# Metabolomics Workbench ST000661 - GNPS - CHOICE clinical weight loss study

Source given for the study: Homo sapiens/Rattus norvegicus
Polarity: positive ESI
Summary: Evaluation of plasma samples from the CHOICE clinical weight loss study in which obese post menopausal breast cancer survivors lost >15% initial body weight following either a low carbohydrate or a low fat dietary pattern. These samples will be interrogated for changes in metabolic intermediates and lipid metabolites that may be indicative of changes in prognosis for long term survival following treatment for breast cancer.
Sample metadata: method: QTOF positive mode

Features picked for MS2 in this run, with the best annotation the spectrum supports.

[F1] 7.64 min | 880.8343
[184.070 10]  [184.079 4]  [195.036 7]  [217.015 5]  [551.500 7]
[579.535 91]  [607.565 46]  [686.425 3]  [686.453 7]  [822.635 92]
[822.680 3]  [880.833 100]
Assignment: Lipid: TG 52:0 (C55H106O6, [M+NH4]+).
Peaks:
  579.535: C37H71O4+
  607.565: C39H75O4+
  880.833: C55H110NO6+ (precursor)

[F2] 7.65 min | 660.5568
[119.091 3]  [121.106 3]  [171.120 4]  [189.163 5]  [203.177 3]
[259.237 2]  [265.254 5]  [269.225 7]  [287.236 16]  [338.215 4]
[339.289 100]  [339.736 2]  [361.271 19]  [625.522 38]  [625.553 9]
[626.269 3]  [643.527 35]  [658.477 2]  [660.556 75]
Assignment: Head-group and chain ions give diacylglycerol: DG 18:1_20:4, C41H70O5, [M+NH4]+.
Peaks:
  189.163: C14H21+
  265.254: C18H33O+
  269.225: C20H29+
  287.236: C20H31O+
  339.289: C21H39O3+
  625.522: C41H69O4+ (loss of H2O + NH3)
  643.527: C41H71O5+ (loss of NH3)
  660.556: C41H74NO5+ (precursor)

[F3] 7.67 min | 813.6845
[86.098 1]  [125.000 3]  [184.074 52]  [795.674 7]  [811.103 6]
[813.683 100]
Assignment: Level 3: SM 42:2;O2 | C47H93N2O6P | [M+H]+.
Peaks:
  125.000: C2H6O4P+
  184.074: C5H15NO4P+
  795.674: C47H92N2O5P+ (loss of H2O)
  813.683: C47H94N2O6P+ (precursor)

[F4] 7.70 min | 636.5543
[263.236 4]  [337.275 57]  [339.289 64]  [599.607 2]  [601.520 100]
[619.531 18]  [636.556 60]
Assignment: Level 3: DG 18:1_18:2 | C39H70O5 | [M+NH4]+.
Peaks:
  263.236: C18H31O+
  337.275: C21H37O3+
  339.289: C21H39O3+
  601.520: C39H69O4+ (loss of H2O + NH3)
  619.531: C39H71O5+ (loss of NH3)
  636.556: C39H74NO5+ (precursor)

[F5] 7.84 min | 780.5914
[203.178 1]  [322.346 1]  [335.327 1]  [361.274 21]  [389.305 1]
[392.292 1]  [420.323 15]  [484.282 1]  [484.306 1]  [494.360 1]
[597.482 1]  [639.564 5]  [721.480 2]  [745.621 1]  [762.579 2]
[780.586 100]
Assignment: Likely formula C45H82NO7P ([M+H]+, ion C45H83NO7P+). Likely class: Glycerophospholipids. (p = 1.00).
Peaks:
  203.178: C15H23+
  361.274: C23H37O3+
  389.305: C25H41O3+
  392.292: C20H43NO4P+
  420.323: C22H47NO4P+
  484.282: C25H43NO6P+
  494.360: C25H53NO6P+
  597.482: C32H70O7P+
  762.579: C45H81NO6P+ (loss of H2O)
  780.586: C45H83NO7P+ (precursor)
